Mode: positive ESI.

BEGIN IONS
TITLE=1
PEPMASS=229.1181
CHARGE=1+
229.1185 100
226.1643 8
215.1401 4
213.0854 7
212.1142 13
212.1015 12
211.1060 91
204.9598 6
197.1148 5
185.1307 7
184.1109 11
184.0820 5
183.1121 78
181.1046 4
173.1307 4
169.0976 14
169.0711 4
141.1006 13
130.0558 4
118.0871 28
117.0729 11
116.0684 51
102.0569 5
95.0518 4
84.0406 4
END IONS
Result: Likely formula C10H16N2O4 ([M+H]+, ion C10H17N2O4+). RT 1.2 min.
Assigned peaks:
- 118.0871: C5H12NO2+
- 141.1006: C7H13N2O+ (loss of C3H4O3)
- 169.0976: C8H13N2O2+ (loss of C2H4O2)
- 183.1121: C9H15N2O2+ (loss of CH2O2)
- 211.1060: C10H15N2O3+ (loss of H2O)
- 213.0854: C9H13N2O4+ (loss of CH4)
- 229.1185: C10H17N2O4+ (precursor)

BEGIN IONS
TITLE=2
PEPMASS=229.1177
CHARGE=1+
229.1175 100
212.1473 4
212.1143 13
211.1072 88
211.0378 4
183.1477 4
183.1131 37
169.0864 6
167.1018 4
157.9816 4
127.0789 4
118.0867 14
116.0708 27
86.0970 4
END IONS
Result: Likely formula C10H16N2O4 ([M+H]+, ion C10H17N2O4+). RT 1.2 min.
Assigned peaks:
- 86.0970: C5H12N+
- 116.0708: C5H10NO2+
- 118.0867: C5H12NO2+
- 169.0864: C9H13O3+ (loss of CH4N2O)
- 183.1131: C9H15N2O2+ (loss of CH2O2)
- 211.1072: C10H15N2O3+ (loss of H2O)
- 229.1175: C10H17N2O4+ (precursor)

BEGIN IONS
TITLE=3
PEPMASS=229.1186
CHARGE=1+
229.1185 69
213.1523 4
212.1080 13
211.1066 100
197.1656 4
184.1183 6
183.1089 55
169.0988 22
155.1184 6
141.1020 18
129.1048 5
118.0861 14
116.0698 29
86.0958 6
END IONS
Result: Likely formula C10H16N2O4 ([M+H]+, ion C10H17N2O4+). RT 1.2 min.
Assigned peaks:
- 86.0958: C5H12N+
- 116.0698: C5H10NO2+
- 118.0861: C5H12NO2+
- 141.1020: C7H13N2O+ (loss of C3H4O3)
- 155.1184: C8H15N2O+ (loss of C2H2O3)
- 169.0988: C8H13N2O2+ (loss of C2H4O2)
- 211.1066: C10H15N2O3+ (loss of H2O)
- 229.1185: C10H17N2O4+ (precursor)
Candidates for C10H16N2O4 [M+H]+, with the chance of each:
- 3-(3,6-dioxo-5-propan-2-ylpiperazin-2-yl)propanoic acid, CC(C)C1NC(=O)C(CCC(=O)O)NC1=O: 0.07
- Pyroglutamylvaline, CC(C)C(NC(=O)C1CCC(=O)N1)C(=O)O: 0.05
- something else: 0.88

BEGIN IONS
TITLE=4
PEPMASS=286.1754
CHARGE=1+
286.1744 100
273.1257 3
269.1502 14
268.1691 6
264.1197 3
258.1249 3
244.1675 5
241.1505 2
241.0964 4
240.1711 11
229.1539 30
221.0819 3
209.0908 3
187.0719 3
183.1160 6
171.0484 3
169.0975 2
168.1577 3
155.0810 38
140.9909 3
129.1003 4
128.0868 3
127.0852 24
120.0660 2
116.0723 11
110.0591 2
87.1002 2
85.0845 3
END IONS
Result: Likely formula C13H23N3O4 ([M+H]+, ion C13H24N3O4+). RT 1.3 min.
Assigned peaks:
- 110.0591: C6H8NO+
- 116.0723: C5H10NO2+
- 120.0660: C4H10NO3+
- 127.0852: C6H11N2O+
- 129.1003: C6H13N2O+
- 155.0810: C7H11N2O2+
- 169.0975: C8H13N2O2+
- 187.0719: C7H11N2O4+ (loss of C6H13N)
- 209.0908: C10H13N2O3+ (loss of C3H11NO)
- 229.1539: C11H21N2O3+ (loss of C2H3NO)
- 240.1711: C12H22N3O2+ (loss of CH2O2)
- 244.1675: C11H22N3O3+ (loss of C2H2O)
- 269.1502: C13H21N2O4+ (loss of NH3)
- 286.1744: C13H24N3O4+ (precursor)
Candidates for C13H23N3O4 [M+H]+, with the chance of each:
- Gly-Pro-Ile, CCC(C)C(NC(=O)C1CCCN1C(=O)CN)C(=O)O: 0.21
- Gly-Pro-Leu, CC(C)CC(NC(=O)C1CCCN1C(=O)CN)C(=O)O: 0.14
- something else: 0.65

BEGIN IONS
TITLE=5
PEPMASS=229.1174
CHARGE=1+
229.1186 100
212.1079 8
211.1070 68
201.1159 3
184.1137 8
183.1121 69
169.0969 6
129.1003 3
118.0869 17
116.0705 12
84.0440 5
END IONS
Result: Composition C10H17N2O4+; not identified further. RT 1.3 min.
Assigned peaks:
- 84.0440: C4H6NO+
- 116.0705: C5H10NO2+
- 118.0869: C5H12NO2+
- 129.1003: C6H13N2O+
- 169.0969: C8H13N2O2+ (loss of C2H4O2)
- 183.1121: C9H15N2O2+ (loss of CH2O2)
- 211.1070: C10H15N2O3+ (loss of H2O)
- 229.1186: C10H17N2O4+ (precursor)

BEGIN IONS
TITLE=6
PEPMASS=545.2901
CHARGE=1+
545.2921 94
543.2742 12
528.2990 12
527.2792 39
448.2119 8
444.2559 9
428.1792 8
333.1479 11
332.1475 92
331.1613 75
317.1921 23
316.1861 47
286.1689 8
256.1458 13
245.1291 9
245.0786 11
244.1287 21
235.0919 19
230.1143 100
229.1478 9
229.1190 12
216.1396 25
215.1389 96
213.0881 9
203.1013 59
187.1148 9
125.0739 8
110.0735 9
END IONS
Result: Likely formula C23H40N6O9 ([M+H]+, ion C23H41N6O9+). RT 1.4 min.
Assigned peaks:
- 215.1389: C10H19N2O3+
- 230.1143: C9H16N3O4+
- 244.1287: C10H18N3O4+
- 256.1458: C15H18N3O+
- 316.1861: C14H26N3O5+
- 331.1613: C13H23N4O6+
- 332.1475: C13H22N3O7+
- 428.1792: C17H26N5O8+
- 448.2119: C22H30N3O7+ (loss of CH11N3O2)
- 527.2792: C23H39N6O8+ (loss of H2O)
- 545.2921: C23H41N6O9+ (precursor)
Candidates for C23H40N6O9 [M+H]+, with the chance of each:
- CC(C)C(NC(=O)C1CCCN1C(=O)C(NC(=O)C(CCC(N)=O)NC(=O)C(N)C(C)O)C(C)O)C(=O)O (in silico): 0.11
- CCC(C)C(N)C(=O)NC(C(=O)NC(C(=O)NC(CC(N)=O)C(=O)N1CCCC1C(=O)O)C(C)O)C(C)O: 0.09
- something else: 0.80

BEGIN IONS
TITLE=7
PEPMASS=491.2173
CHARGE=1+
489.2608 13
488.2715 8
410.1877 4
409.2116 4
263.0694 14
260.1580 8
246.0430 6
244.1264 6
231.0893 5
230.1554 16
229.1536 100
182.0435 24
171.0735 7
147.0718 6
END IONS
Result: Likely formula C20H34N4O8S ([M+H]+, ion C20H35N4O8S+). RT 1.6 min.
Assigned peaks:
- 182.0435: C8H8NO4+
- 229.1536: C11H21N2O3+
- 244.1264: C10H18N3O4+
- 246.0430: C9H12NO5S+
- 260.1580: C11H22N3O4+
Candidates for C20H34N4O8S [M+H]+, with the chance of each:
- CC(C)CC(NC(=O)C1CCCN1C(=O)C(CC(=O)O)NC(=O)C(N)CCS(C)=O)C(=O)O (in silico): 0.06
- CCC(C)C(NC(=O)C1CCCN1C(=O)C(CCS(C)=O)NC(=O)C(N)CC(=O)O)C(=O)O (in silico): 0.05
- something else: 0.89

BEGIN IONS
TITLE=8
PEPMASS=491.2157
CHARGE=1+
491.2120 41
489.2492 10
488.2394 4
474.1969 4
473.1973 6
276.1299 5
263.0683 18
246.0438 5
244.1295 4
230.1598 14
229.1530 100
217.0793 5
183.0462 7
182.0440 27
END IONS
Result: Likely formula C20H34N4O8S ([M+H]+, ion C20H35N4O8S+). RT 1.8 min.
Assigned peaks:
- 182.0440: C8H8NO4+
- 229.1530: C11H21N2O3+
- 244.1295: C10H18N3O4+
- 246.0438: C9H12NO5S+
- 491.2120: C20H35N4O8S+ (precursor)
Candidates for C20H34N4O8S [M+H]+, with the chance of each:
- CC(C)CC(NC(=O)C1CCCN1C(=O)C(CC(=O)O)NC(=O)C(N)CCS(C)=O)C(=O)O (in silico): 0.06
- CCC(C)C(NC(=O)C1CCCN1C(=O)C(CCS(C)=O)NC(=O)C(N)CC(=O)O)C(=O)O (in silico): 0.05
- something else: 0.89

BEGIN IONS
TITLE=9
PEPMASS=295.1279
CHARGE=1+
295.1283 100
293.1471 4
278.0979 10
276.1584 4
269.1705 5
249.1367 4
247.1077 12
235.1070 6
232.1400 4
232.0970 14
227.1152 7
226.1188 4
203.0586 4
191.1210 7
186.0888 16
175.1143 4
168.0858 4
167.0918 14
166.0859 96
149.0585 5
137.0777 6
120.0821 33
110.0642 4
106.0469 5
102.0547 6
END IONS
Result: Glutamylphenylalanine, NC(CCC(=O)NC(Cc1ccccc1)C(=O)O)C(=O)O; C14H18N2O5, [M+H]+. No standard was run. RT 1.8 min.
Assigned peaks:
- 102.0547: C4H8NO2+ (piece *CCC(N)C(=O)O)
- 120.0821: C8H10N+ phenylalanine immonium
- 149.0585: C9H9O2+ (piece *C(Cc1ccccc1)C(=O)O)
- 166.0859: C9H12NO2+ (piece *NC(Cc1ccccc1)C(=O)O)
- 168.0858: C5H14NO5+
- 232.0970: C13H14NO3+ (loss of CH5NO2)
- 235.1070: C12H15N2O3+ (loss of C2H4O2)
- 247.1077: C13H15N2O3+ (loss of CH4O2)
- 295.1283: C14H19N2O5+ (precursor)
Candidates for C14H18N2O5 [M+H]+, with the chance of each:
- Glutamylphenylalanine, NC(CCC(=O)NC(Cc1ccccc1)C(=O)O)C(=O)O: 0.94
- something else: 0.06

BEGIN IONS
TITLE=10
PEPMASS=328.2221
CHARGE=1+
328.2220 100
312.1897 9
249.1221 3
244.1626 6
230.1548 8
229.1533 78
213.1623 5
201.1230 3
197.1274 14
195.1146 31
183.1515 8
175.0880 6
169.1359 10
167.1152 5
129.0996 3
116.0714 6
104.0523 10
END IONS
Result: Likely formula C16H29N3O4 ([M+H]+, ion C16H30N3O4+). RT 2.3 min.
Assigned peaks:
- 116.0714: C5H10NO2+
- 175.0880: C10H11N2O+
- 197.1274: C10H17N2O2+
- 201.1230: C9H17N2O3+
- 229.1533: C11H21N2O3+ (loss of C5H9NO)
- 244.1626: C11H22N3O3+ (loss of C5H8O)
- 312.1897: C15H26N3O4+ (loss of CH4)
- 328.2220: C16H30N3O4+ (precursor)
Candidates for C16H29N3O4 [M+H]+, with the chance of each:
- Diprotin B, CC(C)CC(NC(=O)C1CCCN1C(=O)C(N)C(C)C)C(=O)O: 0.09
- CCC(C)C(NC(=O)C1CCCN1C(=O)C(N)C(C)C)C(=O)O: 0.04
- something else: 0.87

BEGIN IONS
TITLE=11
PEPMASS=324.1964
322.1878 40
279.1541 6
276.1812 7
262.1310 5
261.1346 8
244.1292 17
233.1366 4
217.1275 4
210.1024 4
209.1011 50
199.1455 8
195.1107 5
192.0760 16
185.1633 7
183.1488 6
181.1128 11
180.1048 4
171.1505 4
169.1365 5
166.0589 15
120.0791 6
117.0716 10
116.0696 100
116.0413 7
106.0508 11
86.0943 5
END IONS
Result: Unassigned. RT 2.8 min.

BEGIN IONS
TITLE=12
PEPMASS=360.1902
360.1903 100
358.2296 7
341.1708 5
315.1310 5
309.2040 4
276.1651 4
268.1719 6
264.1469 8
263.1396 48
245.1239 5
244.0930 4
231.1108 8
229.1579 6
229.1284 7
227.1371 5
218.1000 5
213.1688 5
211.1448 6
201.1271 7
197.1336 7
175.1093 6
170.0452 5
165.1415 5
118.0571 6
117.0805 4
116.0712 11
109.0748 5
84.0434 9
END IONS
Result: Unknown. RT 3.0 min.

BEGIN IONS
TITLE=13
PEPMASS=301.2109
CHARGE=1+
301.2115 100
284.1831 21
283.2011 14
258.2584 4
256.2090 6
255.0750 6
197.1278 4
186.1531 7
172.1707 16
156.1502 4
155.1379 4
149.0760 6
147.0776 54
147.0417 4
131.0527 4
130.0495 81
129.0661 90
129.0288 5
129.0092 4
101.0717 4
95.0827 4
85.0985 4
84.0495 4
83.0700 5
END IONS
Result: Likely formula C15H28N2O4 ([M+H]+, ion C15H29N2O4+). RT 4.3 min.
Assigned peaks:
- 101.0717: C4H9N2O+
- 129.0288: C4H5N2O3+
- 129.0661: C5H9N2O2+
- 130.0495: C5H8NO3+
- 147.0417: C4H7N2O4+
- 147.0776: C5H11N2O3+
- 172.1707: C10H22NO+
- 197.1278: C10H17N2O2+
- 283.2011: C15H27N2O3+ (loss of H2O)
- 284.1831: C15H26NO4+ (loss of NH3)
- 301.2115: C15H29N2O4+ (precursor)
Candidates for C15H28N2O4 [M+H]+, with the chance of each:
- Gln-C10:0, CCCCCCCCCC(=O)NC(CCC(N)=O)C(=O)O: 0.30
- something else: 0.70

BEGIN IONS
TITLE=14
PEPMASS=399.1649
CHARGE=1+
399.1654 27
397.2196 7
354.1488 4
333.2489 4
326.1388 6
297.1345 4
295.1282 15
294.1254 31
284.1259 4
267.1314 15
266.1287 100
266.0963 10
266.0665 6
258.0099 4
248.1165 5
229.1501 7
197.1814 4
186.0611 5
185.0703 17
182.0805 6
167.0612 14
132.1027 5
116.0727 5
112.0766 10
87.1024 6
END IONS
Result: Likely formula C20H22N4O5 ([M+H]+, ion C20H23N4O5+). RT 4.3 min.
Assigned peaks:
- 112.0766: C6H10NO+
- 132.1027: C6H14NO2+
- 167.0612: C11H7N2+
- 182.0805: C9H12NO3+
- 185.0703: C11H9N2O+
- 248.1165: C16H14N3+
- 266.1287: C16H16N3O+
- 294.1254: C17H16N3O2+
- 326.1388: C19H20NO4+ (loss of CH3N3O)
- 399.1654: C20H23N4O5+ (precursor)
Candidates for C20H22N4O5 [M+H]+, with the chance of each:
- CC(C)C(NC(=O)c1cc2c(cn1)[nH]c1ccccc12)C(=O)NC(CO)C(=O)O (in silico): 0.22
- something else: 0.78

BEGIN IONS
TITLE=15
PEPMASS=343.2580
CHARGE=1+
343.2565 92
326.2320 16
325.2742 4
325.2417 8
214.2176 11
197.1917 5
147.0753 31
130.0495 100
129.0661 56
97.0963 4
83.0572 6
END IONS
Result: Likely formula C18H34N2O4 ([M+H]+, ion C18H35N2O4+). RT 5.2 min.
Assigned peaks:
- 129.0661: C5H9N2O2+
- 130.0495: C5H8NO3+
- 147.0753: C5H11N2O3+
- 197.1917: C13H25O+
- 214.2176: C13H28NO+
- 326.2320: C18H32NO4+ (loss of NH3)
- 343.2565: C18H35N2O4+ (precursor)

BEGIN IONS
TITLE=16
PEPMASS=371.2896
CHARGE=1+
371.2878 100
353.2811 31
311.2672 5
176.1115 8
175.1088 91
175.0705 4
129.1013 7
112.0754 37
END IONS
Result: Likely formula C20H38N2O4 ([M+H]+, ion C20H39N2O4+). RT 5.3 min.
Assigned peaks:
- 112.0754: C6H10NO+
- 129.1013: C6H13N2O+
- 175.0705: C6H11N2O4+
- 175.1088: C7H15N2O3+
- 311.2672: C18H35N2O2+ (loss of C2H4O2)
- 353.2811: C20H37N2O3+ (loss of H2O)
- 371.2878: C20H39N2O4+ (precursor)
Candidates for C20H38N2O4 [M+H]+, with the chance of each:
- CCCCCCCCCCCCC(=O)NC(CCCNC(C)=O)C(=O)O (in silico): 0.15
- CCCCCCCCCCCCC(=O)NCCCC(NC(C)=O)C(=O)O (in silico): 0.07
- something else: 0.78

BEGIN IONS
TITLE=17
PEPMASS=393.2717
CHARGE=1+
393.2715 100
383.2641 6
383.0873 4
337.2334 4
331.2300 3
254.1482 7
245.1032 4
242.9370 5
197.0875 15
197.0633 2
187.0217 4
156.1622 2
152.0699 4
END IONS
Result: Likely formula C20H38N2O4 ([M+Na]+, ion C20H38N2NaO4+). This ion alone may not settle the call. RT 5.4 min.
Assigned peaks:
- 197.0875: C7H14N2NaO3+
- 393.2715: C20H38N2NaO4+ (precursor)

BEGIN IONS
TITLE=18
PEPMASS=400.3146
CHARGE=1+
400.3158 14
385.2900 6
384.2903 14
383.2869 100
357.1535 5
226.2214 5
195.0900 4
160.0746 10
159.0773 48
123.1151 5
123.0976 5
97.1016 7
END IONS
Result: Likely formula C21H41N3O4 ([M+H]+, ion C21H42N3O4+). RT 5.8 min.
Assigned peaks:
- 97.1016: C7H13+
- 123.1151: C9H15+
- 159.0773: C6H11N2O3+
- 160.0746: C10H10NO+
- 383.2869: C21H39N2O4+ (loss of NH3)
- 400.3158: C21H42N3O4+ (precursor)
Candidates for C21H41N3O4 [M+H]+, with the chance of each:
- Citrulline-C15:0, CCCCCCCCCCCCCCC(=O)NC(CCCNC(N)=O)C(=O)O (in silico): 0.09
- something else: 0.91

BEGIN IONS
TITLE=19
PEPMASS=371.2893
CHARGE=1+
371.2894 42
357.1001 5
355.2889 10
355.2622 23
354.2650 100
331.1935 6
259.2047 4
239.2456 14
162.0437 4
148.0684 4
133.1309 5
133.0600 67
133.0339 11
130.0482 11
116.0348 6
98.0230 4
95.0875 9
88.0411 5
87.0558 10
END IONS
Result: Composition C20H39N2O4+; not identified further. RT 6.3 min.
Assigned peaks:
- 87.0558: C3H7N2O+
- 98.0230: C4H4NO2+
- 116.0348: C4H6NO3+
- 130.0482: C5H8NO3+
- 133.0600: C4H9N2O3+
- 239.2456: C15H31N2+
- 259.2047: C18H27O+
- 354.2650: C20H36NO4+ (loss of NH3)
- 355.2622: C19H35N2O4+ (loss of CH4)
- 371.2894: C20H39N2O4+ (precursor)

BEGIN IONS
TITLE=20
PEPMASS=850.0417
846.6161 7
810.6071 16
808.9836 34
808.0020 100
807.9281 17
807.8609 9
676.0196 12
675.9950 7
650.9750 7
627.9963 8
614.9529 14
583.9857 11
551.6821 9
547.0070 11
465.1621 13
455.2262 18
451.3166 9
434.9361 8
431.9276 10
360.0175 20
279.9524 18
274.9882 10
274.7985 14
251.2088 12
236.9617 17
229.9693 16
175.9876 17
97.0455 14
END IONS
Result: No annotation. RT 7.2 min.

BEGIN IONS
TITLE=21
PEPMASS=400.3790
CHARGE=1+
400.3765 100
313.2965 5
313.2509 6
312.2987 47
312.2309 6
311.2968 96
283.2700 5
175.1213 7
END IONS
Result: Composition C24H50NO3+; not identified further. RT 7.2 min.
Assigned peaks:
- 311.2968: C20H39O2+ (loss of C4H11NO)
- 400.3765: C24H50NO3+ (precursor)
Candidates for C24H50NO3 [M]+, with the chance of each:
- 2-hydroxyethyl-dimethyl-(2-octadecanoyloxyethyl)azanium, CCCCCCCCCCCCCCCCCC(=O)OCC[N+](C)(C)CCO: 0.46
- something else: 0.54

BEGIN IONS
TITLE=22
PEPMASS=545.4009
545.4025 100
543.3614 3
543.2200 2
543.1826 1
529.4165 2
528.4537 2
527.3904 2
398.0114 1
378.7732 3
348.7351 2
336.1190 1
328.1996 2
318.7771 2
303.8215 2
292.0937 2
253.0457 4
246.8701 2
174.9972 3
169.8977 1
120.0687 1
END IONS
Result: No annotation. RT 7.4 min.

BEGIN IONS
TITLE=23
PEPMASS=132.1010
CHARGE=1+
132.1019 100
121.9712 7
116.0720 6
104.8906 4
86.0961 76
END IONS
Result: Likely formula C6H13NO2 ([M+H]+, ion C6H14NO2+). RT 7.5 min.
Assigned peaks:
- 86.0961: C5H12N+ (loss of CH2O2)
- 116.0720: C5H10NO2+ (loss of CH4)
- 132.1019: C6H14NO2+ (precursor)
Candidates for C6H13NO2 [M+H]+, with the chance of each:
- Isoleucine, CCC(C)C(N)C(=O)O: 0.30
- Leucine, CC(C)CC(N)C(=O)O: 0.05
- something else: 0.65

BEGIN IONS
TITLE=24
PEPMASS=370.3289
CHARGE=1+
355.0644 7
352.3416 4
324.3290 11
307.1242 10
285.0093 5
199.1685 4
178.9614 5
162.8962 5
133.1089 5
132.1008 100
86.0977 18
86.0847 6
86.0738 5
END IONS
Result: Likely formula C22H43NO3 ([M+H]+, ion C22H44NO3+). RT 7.6 min.
Assigned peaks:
- 86.0977: C5H12N+
- 132.1008: C6H14NO2+
- 199.1685: C12H23O2+
- 324.3290: C21H42NO+ (loss of CH2O2)
Candidates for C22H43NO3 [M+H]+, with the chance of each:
- Leu-C16:0, CCCCCCCCCCCCCCCC(=O)NC(CC(C)C)C(=O)O: 0.38
- N-Palmitoyl isoleucine, CCCCCCCCCCCCCCCC(=O)NC(C(=O)O)C(C)CC: 0.15
- something else: 0.47

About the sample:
Source: Staphylococcus epidermidis
Mass spectrometer: maXis
Medium: Tryptic Soy Broth
Setting: healthy human skin isolate
Extract: methanol
Material: bacterial culture supernatant extract
Study: Staphylococcus healthy skin isolates
Repository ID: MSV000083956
